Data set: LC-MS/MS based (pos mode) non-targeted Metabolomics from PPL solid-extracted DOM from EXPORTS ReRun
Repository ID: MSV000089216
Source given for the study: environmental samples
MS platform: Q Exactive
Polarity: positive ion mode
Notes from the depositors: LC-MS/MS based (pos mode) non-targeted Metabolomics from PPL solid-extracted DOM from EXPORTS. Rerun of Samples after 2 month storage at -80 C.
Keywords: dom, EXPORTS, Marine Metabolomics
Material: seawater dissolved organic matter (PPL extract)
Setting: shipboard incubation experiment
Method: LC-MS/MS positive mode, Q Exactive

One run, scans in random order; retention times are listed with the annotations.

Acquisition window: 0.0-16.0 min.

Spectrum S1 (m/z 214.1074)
53.0392 3
55.0549 2
83.0494 6 C5H7O+
86.0605 100 C4H8NO+
87.0447 10 C4H7O2+
95.0495 6 C6H7O+
100.0758 4
105.0451 2
111.0442 8 C6H7O2+
115.9643 5
124.0754 3
128.0709 3
131.9299 2
133.9744 3
140.0707 3
141.0006 14
149.9401 3
150.0912 20 C9H12NO+ (loss of CH2O2 + H2O)
152.1078 3
154.0865 2
158.0270 9
168.1014 7 C9H14NO2+ (loss of CH2O2)
178.0859 9 C10H12NO2+ (loss of 2 H2O)
186.1125 16 C9H16NO3+ (loss of CO)
196.0967 6 C10H14NO3+ (loss of H2O)
196.1327 4
208.9531 3
214.1056 5 precursor
Spectrum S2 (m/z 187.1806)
55.0549 4
55.9351 19
71.0499 8 C4H7O+
72.9377 3
83.0859 7 C6H11+
88.0220 4
88.0762 3
90.9480 7
100.0761 5 C5H10NO+ (loss of C5H13N)
100.1125 100 C6H14N+ (loss of C4H9NO)
105.9350 8
113.9637 4
117.1390 22 C6H17N2+ (loss of C4H6O)
118.9427 3
118.9676 2
119.9757 2
123.9453 6
128.0708 2
128.9509 7
135.9454 4
136.9528 4
146.9615 7
153.9561 3
159.9698 3
163.9400 6
170.1538 15 C10H20NO+ (loss of NH3)
181.9504 14
187.1805 53 precursor
Spectrum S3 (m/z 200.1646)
58.0657 2 C3H8N+
69.0338 2
69.0705 14 C5H9+
73.0653 2
74.0969 6 C4H12N+
75.1003 2
79.0547 6 C6H7+
83.0496 2 C5H7O+
86.0605 2
88.0760 2 C4H10NO+
94.0660 2
96.0811 5 C6H10N+
97.0653 6 C6H9O+
98.0240 2
98.0604 2 C5H8NO+
100.0762 2 C5H10NO+
110.0603 3 C6H8NO+ (loss of C5H14O)
111.0445 2
112.0761 2 C6H10NO+ (loss of C5H12O)
114.0917 49 C6H12NO+ (loss of C5H10O)
115.0757 4 C6H11O2+ (loss of C5H11N)
128.9510 6
132.1019 18 C6H14NO2+ (loss of C5H8)
135.9454 3
140.0710 7
140.1074 2 C8H14NO+ (loss of C3H8O)
146.9618 5
150.0551 2
153.9559 3
154.0867 4
155.9745 4
158.0825 3
158.9625 2
177.9571 3
182.0807 4
200.1645 100 precursor
Spectrum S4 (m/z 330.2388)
55.0548 5 C4H7+
57.0705 2
74.0970 18 C4H12N+
83.0858 6 C6H11+
86.0606 79 C4H8NO+
87.0443 4 C4H7O2+
100.1125 100 C6H14N+
111.0443 2
114.0913 5 C6H12NO+
117.1388 4 C6H17N2+
126.0551 2
128.0706 2
139.0861 2
142.0859 2
150.0909 7 C9H12NO+
152.1066 3
178.0861 9 C10H12NO2+
200.1275 5
209.1648 22 C12H21N2O+
214.1068 5
227.1758 12 C12H23N2O2+
266.1018 2
312.2278 12
313.2121 4
330.2379 88 precursor
Spectrum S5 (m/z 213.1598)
55.0550 8 C4H7+
70.0656 3 C4H8N+
83.0860 10 C6H11+
86.0606 23 C4H8NO+
86.0967 6 C5H12N+
88.0763 2
90.1058 2
93.0701 2
94.0654 3 C6H8N+
95.0489 2
98.0605 17 C5H8NO+
100.1122 6 C6H14N+
110.0603 2
112.0759 6 C6H10NO+
113.8624 2
114.0553 73 C5H8NO2+ (loss of C6H13N)
124.0761 4 C7H10NO+ (loss of C4H11NO)
126.0551 20 C6H8NO2+ (loss of C5H13N)
136.0751 3
141.0707 2
144.0652 2
153.0544 2
168.1016 2
185.0953 2
193.8200 1
195.1498 2
196.0961 2
196.1332 23 C11H18NO2+ (loss of NH3)
213.1597 100 precursor
Spectrum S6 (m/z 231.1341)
86.0606 100 C4H8NO+
87.0446 3
100.0761 8 C5H10NO+
104.0708 2
111.0442 7 C6H7O2+
128.0708 11 C6H10NO2+
150.0914 13 C9H12NO+ (loss of CH7NO3)
152.1068 3
168.1017 2
178.0864 14 C10H12NO2+ (loss of 2 H2O + NH3)
186.1125 12 C9H16NO3+ (loss of CH3NO)
196.0965 3
214.1071 5 C10H16NO4+ (loss of NH3)
Spectrum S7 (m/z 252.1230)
74.0970 18 C4H12N+
101.0598 2
104.1071 2
148.0755 3
152.0706 4 C8H10NO2+
166.0876 2
174.0916 4 C11H12NO+ (loss of C2H6O3)
178.0871 3
192.0661 3
192.1023 3
202.0848 2
206.0809 4 C11H12NO3+ (loss of C2H6O)
220.0962 7
234.0760 3
234.1125 100 C13H16NO3+ (loss of H2O)
234.1524 2
235.1077 2
252.1242 26 precursor
Spectrum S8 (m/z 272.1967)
55.0551 3
74.0970 11 C4H12N+
82.0656 3
83.0860 8 C6H11+
100.1125 100 C6H14N+
109.0657 3
110.0606 3
128.0708 6 C6H10NO2+
128.1077 4
135.0432 4
138.0555 3
140.0707 3
146.1710 3
165.0923 3
166.0852 3
198.0772 3
209.1649 18 C12H21N2O+ (loss of CH5NO2)
212.0908 3
226.1069 3
227.1755 13 C12H23N2O2+ (loss of CH3NO)
244.2021 6 C12H26N3O2+ (loss of CO)
254.1026 5
254.1843 3
272.1947 28 precursor
Spectrum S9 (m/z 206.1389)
62.0605 16 C2H8NO+
69.0341 28 C4H5O+
71.0499 28 C4H7O+
72.0810 11 C4H10N+
73.0652 13 C4H9O+
74.0607 97 C3H8NO+
75.0443 9 C3H7O2+
84.0812 21 C5H10N+
84.9601 25
85.0652 9 C5H9O+
86.0602 12 C4H8NO+
88.0761 43 C4H10NO+
97.0652 31 C6H9O+
98.0605 68 C5H8NO+
99.0444 100 C5H7O2+
100.0758 16 C5H10NO+
101.0252 9
101.0594 14 C5H9O2+
102.0551 9 C4H8NO2+
112.0761 40 C6H10NO+ (loss of C3H10O3)
113.0600 23 C6H9O2+ (loss of C3H11NO2)
114.0911 11 C6H12NO+ (loss of C3H8O3)
115.0993 10
116.0709 27 C5H10NO2+ (loss of C4H10O2)
118.0866 95 C5H12NO2+ (loss of C4H8O2)
130.0860 10 C6H12NO2+ (loss of C3H8O2)
132.1020 25 C6H14NO2+ (loss of C3H6O2)
133.0883 12 C9H11N+•
142.0866 33 C7H12NO2+ (loss of C2H8O2)
146.0960 11
156.1017 19 C8H14NO2+ (loss of CH6O2)
160.1112 11
162.0907 9
174.1126 89 C8H16NO3+ (loss of CH4O)
188.1074 25
200.9893 14
Spectrum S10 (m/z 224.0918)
102.9486 7
106.0653 12 C7H8N+
110.0603 3
114.9485 7
124.0760 4
128.0203 3
132.9585 5
134.0601 18 C8H8NO+ (loss of C3H6O3)
136.0612 5 C4H10NO4+ (loss of C7H4)
136.0749 5
137.9643 5
150.0548 7 C8H8NO2+ (loss of C3H6O2)
152.0706 95 C8H10NO2+ (loss of C3H4O2)
153.9590 6
155.9748 51
156.9820 12
159.9455 6
160.0751 4
162.0914 5 C10H12NO+ (loss of CH2O3)
162.1278 4
164.0707 8 C9H10NO2+ (loss of C2H4O2)
164.1066 3
177.9565 32
178.0500 4
178.0857 10 C10H12NO2+ (loss of CH2O2)
180.0655 100 C9H10NO3+ (loss of C2H4O)
180.1023 8 C10H14NO2+ (loss of CO2)
188.1066 4
200.9724 21
206.0437 4
206.0806 13
206.1154 7
206.1534 5
209.0898 11
218.9837 3
224.0900 23 precursor
Spectrum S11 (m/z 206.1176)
88.0217 2
116.0534 5
142.1210 1
145.0892 3 C10H11N+•
146.0601 1 C9H8NO+ (loss of C3H8O)
150.0922 1 C9H12NO+ (loss of C3H4O)
160.0751 2
160.1118 8 C11H14N+ (loss of CH2O2)
164.0707 2 C9H10NO2+ (loss of C3H6)
167.0170 1
178.0859 2 C10H12NO2+ (loss of C2H4)
178.1223 3 C11H16NO+ (loss of CO)
188.0697 2
188.1065 7 C12H14NO+ (loss of H2O)
188.1432 2
191.1312 1
206.1175 100 precursor
Spectrum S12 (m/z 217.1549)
55.0549 10 C4H7+
67.0548 2
83.0494 2
83.0860 16 C6H11+
84.9603 10
86.0602 5 C4H8NO+
98.0604 3
100.0398 22 C4H6NO2+
100.1124 100 C6H14N+
101.0235 4
104.0709 3
111.0441 5 C6H7O2+
112.0759 3
113.0710 2
114.0917 4
117.1388 40 C6H17N2+
126.0914 2
129.0541 2
130.0860 2
155.0698 5
168.1019 3
172.0753 4
173.0811 5
181.1329 3
182.1173 10 C10H16NO2+ (loss of H2O + NH3)
185.1285 3
199.0540 7
199.1440 16 C10H19N2O2+ (loss of H2O)
200.1089 2
200.1276 7
211.9514 2
217.1548 46 precursor
Spectrum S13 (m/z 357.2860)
55.0550 3
69.0705 3
71.0862 2
72.0813 2
74.0970 3 C4H12N+
83.0859 3 C6H11+
96.0812 10 C6H10N+
97.0654 2
100.1125 62 C6H14N+
113.1077 2
114.0916 76 C6H12NO+
117.1390 3 C6H17N2+
128.0711 2
131.1180 8 C6H15N2O+
206.1175 4
209.1648 21 C12H21N2O+
213.1959 4 C12H25N2O+
220.9249 2
224.1285 5
226.1917 3 C12H24N3O+
227.1753 26 C12H23N2O2+
241.1546 5 C12H21N2O3+
244.2021 10 C12H26N3O2+
322.2488 5 C18H32N3O2+ (loss of H2O + NH3)
339.2746 5
340.2588 10
357.2858 100 precursor
Spectrum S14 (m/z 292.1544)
74.0970 3 C4H12N+
83.0496 2 C5H7O+
84.0815 2 C5H10N+
95.0493 2 C6H7O+
96.0814 3 C6H10N+
124.0761 2 C7H10NO+
129.0707 1 C10H9+
136.0751 2 C8H10NO+
174.0768 2 C7H12NO4+
176.0710 2 C10H10NO2+
178.9701 1
192.1025 2 C11H14NO2+
214.0851 2
215.2498 2
225.0788 2
232.1344 2 C14H18NO2+ (loss of C2H4O2)
245.2647 2
246.0782 2
246.1144 3
246.1497 3 C15H20NO2+ (loss of CH2O2)
274.1086 4
274.1441 10 C16H20NO3+ (loss of H2O)
275.1393 2
292.1550 100 precursor
Spectrum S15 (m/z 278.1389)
50.0708 1
58.0657 1 C3H8N+
66.0015 1
74.0967 2 C4H12N+
85.0288 1 C4H5O2+
100.0755 2 C5H10NO+
110.0607 2 C6H8NO+
110.0959 2 C7H12N+
111.0439 2 C6H7O2+
112.0764 2 C6H10NO+
125.0599 2 C7H9O2+
126.0545 1 C6H8NO2+
126.0909 3 C7H12NO+
128.0193 2
142.0868 1 C7H12NO2+
164.1441 1 C11H18N+
174.0912 1 C11H12NO+
184.0976 1 C9H14NO3+ (loss of C6H6O)
188.1075 3 C12H14NO+ (loss of C3H6O3)
200.1064 1
218.0803 2
218.1176 4 C13H16NO2+ (loss of C2H4O2)
232.0954 2
232.1328 3
246.1122 2 C14H16NO3+ (loss of CH4O)
260.1287 6 C15H18NO3+ (loss of H2O)
260.1628 2
278.1388 100 precursor
Spectrum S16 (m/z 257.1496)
58.0657 3
67.0549 6 C5H7+
69.0705 3
71.0498 10 C4H7O+
82.0655 4
83.0495 4 C5H7O+
84.0811 3
94.0655 4 C6H8N+
95.0495 17 C6H7O+
97.0649 2
100.0760 26 C5H10NO+
110.0599 4
111.0443 23 C6H7O2+
112.0759 53 C6H10NO+
113.0600 14 C6H9O2+
128.0707 46 C6H10NO2+
129.0548 3
130.0863 12 C6H12NO2+
140.0705 17 C7H10NO2+
194.1173 17 C11H16NO2+ (loss of CH5NO2)
204.1024 7 C12H14NO2+ (loss of 2 H2O + NH3)
212.1279 23 C11H18NO3+ (loss of CH3NO)
220.9968 4
222.1123 29 C12H16NO3+ (loss of H2O + NH3)
240.1228 100 C12H18NO4+ (loss of NH3)
257.1505 15 precursor

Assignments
S1 (214.1074): Ion formula C10H16NO4+; adduct and structure open. Estimated probability 1.00. RT = 1.29 min
S2 (187.1806): C10H23N2O+; most likely C10H22N2O as [M+H]+. No structure assigned. RT = 1.27 min.
Chance of each structure for C10H22N2O [M+H]+: N-(6-aminohexyl)butanamide, CCCC(=O)NCCCCCCN (in silico) (17%) | something else (83%)
S3 (200.1646): C11H22NO2+; most likely C11H21NO2 as [M+H]+. No structure assigned. Class: Fatty Acyls. Estimated probability 0.88. RT = 1.69 min.
Chance of each structure for C11H21NO2 [M+H]+: 6-(cyclopentylamino)hexanoic acid, O=C(O)CCCCCNC1CCCC1 (11%) | cyclopentyl 6-aminohexanoate, NCCCCCC(=O)OC1CCCC1 (6%) | something else (83%)
S4 (330.2388): C16H32N3O4+; most likely C16H31N3O4 as [M+H]+. No structure assigned. RT = 1.45 min.
Chance of each structure for C16H31N3O4 [M+H]+: NCCCCCCNC(=O)CCCCC(=O)NCCCC(=O)O (in silico) (16%) | something else (84%)
S5 (213.1598): Ion formula C11H21N2O2+; adduct and structure open. RT = 1.58 min
S6 (231.1341): Ion formula C10H19N2O4+; adduct and structure open. Class: Carboxylic acids and derivatives. RT = 1.23 min
S7 (252.1230): C13H18NO4+; most likely C13H17NO4 as [M+H]+. No structure assigned. RT = 1.56 min
S8 (272.1967): C13H26N3O3+; most likely C13H25N3O3 as [M+H]+. No structure assigned. RT = 1.34 min
S9 (206.1389): Ion formula C9H20NO4+; adduct and structure open. Estimated probability 1.00. RT = 0.83 min
S10 (224.0918): Ion formula C11H14NO4+; adduct and structure open. Estimated probability 0.98. RT = 1.30 min
S11 (206.1176): Ion formula C12H16NO2+; adduct and structure open. Estimated probability 0.97. RT = 1.50 min
S12 (217.1549): C10H21N2O3+; most likely C10H20N2O3 as [M+H]+. No structure assigned. Class: Fatty Acyls. RT = 0.83 min.
Chance of each structure for C10H20N2O3 [M+H]+: 4-(6-aminohexylamino)-4-oxobutanoic acid, NCCCCCCNC(=O)CCC(=O)O (in silico) (17%) | something else (83%)
S13 (357.2860): C18H37N4O3+; most likely C18H36N4O3 as [M+H]+. No structure assigned. RT = 1.69 min
S14 (292.1544): Ion formula C16H22NO4+; adduct and structure open. RT = 1.44 min.
Chance of each structure for C16H21NO4 [M+H]+: CC(C)(C)OC(=O)N1CC(c2ccccc2)CC1C(=O)O (15%) | something else (85%)
S15 (278.1389): Ion formula C15H20NO4+; adduct and structure open. RT = 1.28 min
S16 (257.1496): Ion formula C12H21N2O4+; adduct and structure open. RT = 1.68 min
